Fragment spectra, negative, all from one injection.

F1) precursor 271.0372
(54.0512, 0.06)|(87.0077, 0.38) = C3H3O3-|(127.0017, 0.11)|(128.0355, 0.09)|(150.0173, 0.13)|(166.9492, 0.32)|(171.0788, 0.09)|(180.9662, 0.09)|(184.9588, 0.33)|(186.9308, 0.09)|(193.0589, 1.00) = C7H10N2NaO3-|(203.0576, 0.08)|(210.9407, 0.08)|(213.0043, 0.13)|(271.0357, 0.43) = precursor
Assignment: Likely formula C8H14N2O5S ([M+Na-2H]-, ion C8H12N2NaO5S-). Class: Carboxylic acids and derivatives. This ion alone may not settle the call. Confidence 0.93. Retention 125 s. Collision energy 40.

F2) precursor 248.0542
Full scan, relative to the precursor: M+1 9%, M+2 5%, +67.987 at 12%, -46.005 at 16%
(72.0086, 0.05) = C2H2NO2-|(93.0342, 0.04) = C6H5O-|(119.0493, 0.13) = C8H7O-|(163.0393, 0.18) = C9H7O3-|(180.0661, 1.00) = C9H10NO3-|(191.9345, 0.03)|(202.0483, 0.19)|(248.0537, 0.16) = precursor
Assignment: Ion formula C10H11NNaO5-; adduct and structure open. Class: Carboxylic acids and derivatives. This ion alone may not settle the call. Confidence 0.98. Retention 176 s. Collision energy 40.

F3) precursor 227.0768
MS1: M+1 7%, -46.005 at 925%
(59.0126, 0.08) = C2H3O2-|(71.0126, 0.09) = C3H3O2-|(73.0289, 0.03)|(89.0231, 0.11) = C3H5O3-|(101.0231, 0.13) = C4H5O3-|(163.0626, 0.03)|(181.0710, 1.00) = C6H13O6-|(215.7858, 0.07)
Assignment: Ion formula C7H15O8-; adduct and structure open. Confidence 1.00. Retention 80 s. Collision energy 40.

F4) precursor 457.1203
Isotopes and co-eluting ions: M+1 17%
(71.0133, 0.30) = C3H3O2-|(115.0026, 1.00) = C4H3O4-|(155.0329, 0.07) = C7H7O4-|(209.8567, 0.07)|(273.7787, 0.07)|(300.9837, 0.44)
Assignment: Ion formula C16H25O15-; adduct and structure open. Confidence 0.97. Retention 113 s. Collision energy 40.

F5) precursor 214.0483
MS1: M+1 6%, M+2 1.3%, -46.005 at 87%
(78.9579, 0.74) = O3P-|(140.0109, 0.77) = C2H7NO4P-|(152.9950, 0.22) = C3H6O5P-|(214.0483, 1.00) = precursor
Assignment: Ion formula C5H13NO6P-; adduct and structure open. Class: Glycerophospholipids. Confidence 1.00. Retention 78 s. Collision energy 40.

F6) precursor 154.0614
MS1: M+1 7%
(67.0290, 0.02) = C3H3N2-|(72.0079, 0.05) = C2H2NO2-|(80.0368, 0.04) = C4H4N2-•|(81.0447, 0.05) = C4H5N2-|(93.0447, 0.31) = C5H5N2-|(108.0556, 0.04) = C5H6N3-|(109.0397, 0.03) = C5H5N2O-|(110.0712, 0.09) = C5H8N3-|(118.0401, 0.01) = C6H4N3-|(136.0506, 0.06) = C6H6N3O-|(137.0347, 0.29) = C6H5N2O2-|(154.0614, 1.00) = precursor
Assignment: Ion formula C6H8N3O2-; adduct and structure open. Class: Carboxylic acids and derivatives. Confidence 1.00. Retention 75 s. Collision energy 40.

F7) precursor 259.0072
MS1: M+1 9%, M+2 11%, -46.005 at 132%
(57.0336, 0.03)|(78.9584, 0.03)|(85.0284, 0.17) = C4H5O2-|(87.0077, 0.51) = C3H3O3-|(96.9599, 0.04)|(102.9486, 0.09)|(111.0076, 0.81) = C5H3O3-|(126.9888, 0.08)|(127.0012, 0.06) = C3H4NaO4-|(129.0191, 0.06) = C5H5O4-|(146.9391, 0.11)|(154.9844, 0.14)|(164.9500, 0.03)|(169.0001, 0.10)|(169.0140, 0.05)|(173.0098, 0.04)|(185.9370, 0.03)|(191.0192, 1.00) = C6H7O7-|(213.0027, 0.16)|(216.9416, 0.14)|(216.9746, 0.07)|(219.1924, 0.05)|(219.2135, 0.08)|(219.2337, 0.07)|(230.1786, 0.03)
Assignment: Ion formula C7H8NaO9-; adduct and structure open. Class: Carboxylic acids and derivatives. This ion alone may not settle the call. Confidence 0.94. Retention 129 s. Collision energy 40.

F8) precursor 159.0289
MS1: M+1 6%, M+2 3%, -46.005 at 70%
(55.0180, 0.02) = C3H3O-|(57.0338, 0.06) = C3H5O-|(59.0126, 0.15) = C2H3O2-|(68.9970, 0.12) = C3HO2-|(69.0333, 0.07) = C4H5O-|(71.0127, 0.24) = C3H3O2-|(72.9919, 0.10) = C2HO3-|(73.0283, 0.44) = C3H5O2-|(75.0077, 0.09) = C2H3O3-|(83.0135, 0.05) = C4H3O2-|(85.0283, 0.19) = C4H5O2-|(87.0076, 0.21) = C3H3O3-|(95.0132, 0.03) = C5H3O2-|(97.0283, 0.18) = C5H5O2-|(97.0655, 0.05)|(99.0076, 0.58) = C4H3O3-|(101.0232, 0.23) = C4H5O3-|(111.0077, 0.28) = C5H3O3-|(113.0233, 0.13) = C5H5O3-|(113.0968, 0.03)|(115.0032, 0.03) = C4H3O4-|(115.0761, 0.03)|(123.0089, 0.02)|(129.0182, 0.35) = C5H5O4-|(131.0350, 0.06)|(141.0185, 0.09) = C6H5O4-|(141.0557, 0.02)|(159.0291, 1.00) = precursor
Assignment: Ion formula C6H7O5-; adduct and structure open. Confidence 0.92. Retention 3 s. Collision energy 40.

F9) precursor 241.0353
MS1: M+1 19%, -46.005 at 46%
(71.0131, 0.05) = C3H3O2-|(77.0392, 0.15) = C6H5-|(78.9585, 0.07)|(79.0010, 0.04)|(89.0238, 0.04) = C3H5O3-|(93.0342, 0.14) = C6H5O-|(95.0499, 0.13) = C6H7O-|(96.9600, 0.06)|(96.9687, 0.03)|(101.9449, 0.04)|(109.0657, 0.11) = C7H9O-|(121.0293, 0.08) = C7H5O2-|(137.0233, 0.26) = C7H5O3-|(153.0549, 1.00) = C8H9O3-|(165.0210, 0.07)|(197.0476, 0.11)
Assignment: Tentative composition C10H9O7-. Confidence 0.63. Retention 90 s. Collision energy 40.

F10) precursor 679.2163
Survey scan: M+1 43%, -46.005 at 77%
(52.9842, 0.26)|(59.0124, 0.32)|(84.8886, 0.30)|(89.0346, 0.65) = C2H5N2O2-|(132.0412, 0.64) = C3H6N3O3-|(157.9209, 0.27)|(161.8043, 0.30)|(175.0475, 0.56)|(300.9820, 1.00)|(301.0412, 0.28)|(472.3734, 0.33)|(553.5383, 0.31)|(580.1381, 0.32) = C28H27BrF2N6O-•
Assignment: The ion is best explained as C29H38BrF2N8O4-. Retention 87 s. Collision energy 40.

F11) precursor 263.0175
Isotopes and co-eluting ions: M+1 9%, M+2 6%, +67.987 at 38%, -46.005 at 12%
(93.0343, 0.04) = C6H5O-|(121.0295, 0.05) = C7H5O2-|(125.0234, 0.15) = C6H5O3-|(137.0234, 1.00) = C7H5O3-|(181.0137, 0.17) = C8H5O5-|(219.0296, 0.06)|(263.0173, 0.14) = precursor
Assignment: Ion formula C10H8NaO7-; adduct and structure open. This ion alone may not settle the call. Confidence 0.92. Retention 281 s. Collision energy 40.

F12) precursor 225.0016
(56.9947, 0.08) = H2NaO2-|(59.0131, 0.20) = C2H3O2-|(71.0132, 0.12) = C3H3O2-|(72.9923, 0.09) = C2HO3-|(87.0083, 0.21) = C3H3O3-|(89.0233, 0.35) = C3H5O3-|(92.9949, 0.12) = C3H2NaO2-|(96.0210, 0.06) = C5H4O2-•|(101.0239, 0.07) = C4H5O3-|(108.9904, 0.14) = C3H2NaO3-|(114.9512, 0.11)|(115.0034, 0.13) = C4H3O4-|(157.0125, 0.09) = C6H5O5-|(179.0574, 0.25)|(180.9628, 0.07)|(196.9585, 0.15)|(217.8821, 0.08)|(217.9217, 0.11)|(225.0015, 1.00) = precursor
Assignment: Ion formula C7H6NaO7-; adduct and structure open. This ion alone may not settle the call. Confidence 0.98. Retention 124 s. Collision energy 40.

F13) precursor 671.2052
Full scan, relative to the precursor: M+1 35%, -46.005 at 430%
(59.9282, 0.23)|(89.0244, 0.26) = C3H5O3-|(127.9253, 0.25)|(300.9822, 1.00)|(648.4570, 0.28)
Assignment: Ion formula C26H39O20-; adduct and structure open. This ion alone may not settle the call. Confidence 0.93. Retention 83 s. Collision energy 40.

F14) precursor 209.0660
(55.0178, 0.03)|(57.0334, 0.20) = C3H5O-|(59.0127, 0.19) = C2H3O2-|(71.0127, 0.14) = C3H3O2-|(72.9921, 0.04)|(75.0076, 0.03)|(83.0128, 0.04)|(84.0205, 0.04)|(85.0284, 0.97) = C4H5O2-|(87.0076, 0.17) = C3H3O3-|(89.0233, 0.10) = C3H5O3-|(99.0078, 0.04)|(111.0077, 0.07) = C5H3O3-|(129.0184, 0.33) = C5H5O4-|(133.0133, 0.10) = C4H5O5-|(147.0292, 0.04) = C5H7O5-|(159.0294, 0.08) = C6H7O5-|(191.0193, 0.28)|(191.0542, 0.05) = C7H11O6-|(209.0663, 1.00) = precursor
Assignment: Likely formula C7H14O7 ([M-H]-, ion C7H13O7-). Confidence 0.97. Retention 80 s. Collision energy 40.
Structure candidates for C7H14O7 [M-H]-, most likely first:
  12% 2,4,5,6-tetrahydroxy-3-methoxyhexanoic acid, COC(C(O)C(=O)O)C(O)C(O)CO (in silico)
  3% COC(CO)C(O)C(O)C(O)C(=O)O (in silico)
  85% none of these

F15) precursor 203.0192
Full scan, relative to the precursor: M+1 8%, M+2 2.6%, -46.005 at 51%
(51.0231, 0.02) = C4H3-|(57.0337, 0.02) = C3H5O-|(69.0335, 0.24) = C4H5O-|(71.0127, 0.19) = C3H3O2-|(72.9926, 0.04) = C2HO3-|(75.0045, 0.04)|(77.0710, 0.01)|(79.0177, 0.09) = C5H3O-|(83.0128, 0.02)|(85.0289, 0.05) = C4H5O2-|(87.0084, 0.06) = C3H3O3-|(95.0132, 0.04) = C5H3O2-|(97.0284, 0.44) = C5H5O2-|(111.0081, 0.03) = C5H3O3-|(113.0241, 0.03) = C5H5O3-|(115.0037, 0.06) = C4H3O4-|(123.0088, 0.03)|(129.0043, 0.03)|(129.0195, 0.02)|(139.0011, 0.03)|(141.0186, 0.12) = C6H5O4-|(142.9664, 0.02)|(156.9560, 0.02)|(157.0002, 0.06)|(158.9882, 0.02)|(182.9888, 0.02)|(192.9300, 0.04)|(203.0191, 1.00) = precursor
Assignment: Ion formula C7H7O7-; adduct and structure open. Confidence 1.00. Retention 124 s. Collision energy 40.

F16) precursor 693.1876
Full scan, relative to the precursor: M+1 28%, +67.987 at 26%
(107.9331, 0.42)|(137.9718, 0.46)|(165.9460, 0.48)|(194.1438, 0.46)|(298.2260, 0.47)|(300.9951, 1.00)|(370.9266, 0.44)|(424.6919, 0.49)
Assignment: No annotation. Retention 268 s. Collision energy 40.

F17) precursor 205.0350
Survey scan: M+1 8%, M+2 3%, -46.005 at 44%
(71.0498, 0.11) = C4H7O-|(75.0081, 0.06) = C2H3O3-|(87.0086, 0.08) = C3H3O3-|(92.9952, 0.08)|(93.0452, 0.04)|(99.0440, 0.31) = C5H7O2-|(101.0232, 0.27) = C4H5O3-|(111.0089, 0.08) = C5H3O3-|(114.9516, 0.06)|(115.0403, 0.14)|(117.0136, 0.07)|(120.9911, 0.15)|(125.0234, 1.00) = C6H5O3-|(140.9976, 0.09)|(143.0359, 0.15)|(145.0136, 0.41) = C5H5O5-|(158.9525, 0.14)|(160.9564, 0.04)|(161.0029, 0.28)|(176.8977, 0.07)|(176.9727, 0.12)|(187.0241, 0.38) = C7H7O6-|(205.0346, 0.71) = precursor
Assignment: Ion formula C7H9O7-; adduct and structure open. Class: Carboxylic acids and derivatives. Confidence 1.00. Retention 165 s. Collision energy 40.

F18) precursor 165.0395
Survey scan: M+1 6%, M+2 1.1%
(55.0178, 0.04) = C3H3O-|(59.0127, 0.06) = C2H3O2-|(71.0127, 0.03)|(72.9920, 0.05) = C2HO3-|(75.0076, 1.00) = C2H3O3-|(89.0233, 0.04)|(129.0183, 0.22) = C5H5O4-|(147.0291, 0.06) = C5H7O5-|(165.0397, 0.99) = precursor
Assignment: Ion formula C5H9O6-; adduct and structure open. Confidence 1.00. Retention 80 s. Collision energy 40.

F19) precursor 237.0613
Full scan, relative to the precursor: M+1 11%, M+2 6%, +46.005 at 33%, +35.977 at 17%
(87.0076, 1.00) = C3H3O3-|(129.0184, 0.18) = C5H5O4-|(237.0611, 0.18) = precursor
Assignment: Ion formula C8H13O8-; adduct and structure open. Confidence 1.00. Retention 80 s. Collision energy 40.

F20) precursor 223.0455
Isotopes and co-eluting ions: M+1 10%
(57.0334, 0.02) = C3H5O-|(59.0127, 0.02) = C2H3O2-|(71.0127, 0.02) = C3H3O2-|(72.9919, 0.15) = C2HO3-|(75.0076, 0.03) = C2H3O3-|(81.0334, 0.07) = C5H5O-|(85.0284, 0.15) = C4H5O2-|(87.0076, 0.02) = C3H3O3-|(97.0283, 0.02) = C5H5O2-|(99.0077, 0.09) = C4H3O3-|(111.0077, 0.02) = C5H3O3-|(113.0234, 0.04) = C5H5O3-|(117.0180, 0.03) = C4H5O4-|(125.0234, 0.35) = C6H5O3-|(129.0183, 0.39) = C5H5O4-|(143.0340, 0.06) = C6H7O4-|(147.0290, 0.20) = C5H7O5-|(161.0449, 0.01)|(169.0133, 0.01)|(205.0350, 0.27)|(223.0457, 1.00) = precursor
Assignment: Ion formula C7H11O8-; adduct and structure open. Confidence 1.00. Retention 80 s. Collision energy 40.

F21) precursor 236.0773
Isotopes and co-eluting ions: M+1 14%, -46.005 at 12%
(59.0126, 0.05) = C2H3O2-|(74.0236, 0.57) = C2H4NO2-|(98.0237, 0.08) = C4H4NO2-|(116.0342, 1.00) = C4H6NO3-|(126.0552, 0.05) = C6H8NO2-|(140.0343, 0.09) = C6H6NO3-|(146.0448, 0.05) = C5H8NO4-|(236.0775, 0.37) = precursor
Assignment: Ion formula C8H14NO7-; adduct and structure open. Confidence 0.99. Retention 85 s. Collision energy 40.

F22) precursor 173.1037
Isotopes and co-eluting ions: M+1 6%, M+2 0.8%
(131.0816, 1.00) = C5H11N2O2-|(156.0770, 0.04) = C6H10N3O2-|(173.1037, 0.13) = precursor
Assignment: Ion formula C6H13N4O2-; adduct and structure open. Confidence 1.00. Retention 75 s. Collision energy 40.

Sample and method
Species: Triticum aestivum
Instrument: Thermo Q Exactive HF-X Orbitrap
Extract: 80% methanol
Method: negative polarity, C18
Material: grain
Strain: Zhengmai 7698
Sample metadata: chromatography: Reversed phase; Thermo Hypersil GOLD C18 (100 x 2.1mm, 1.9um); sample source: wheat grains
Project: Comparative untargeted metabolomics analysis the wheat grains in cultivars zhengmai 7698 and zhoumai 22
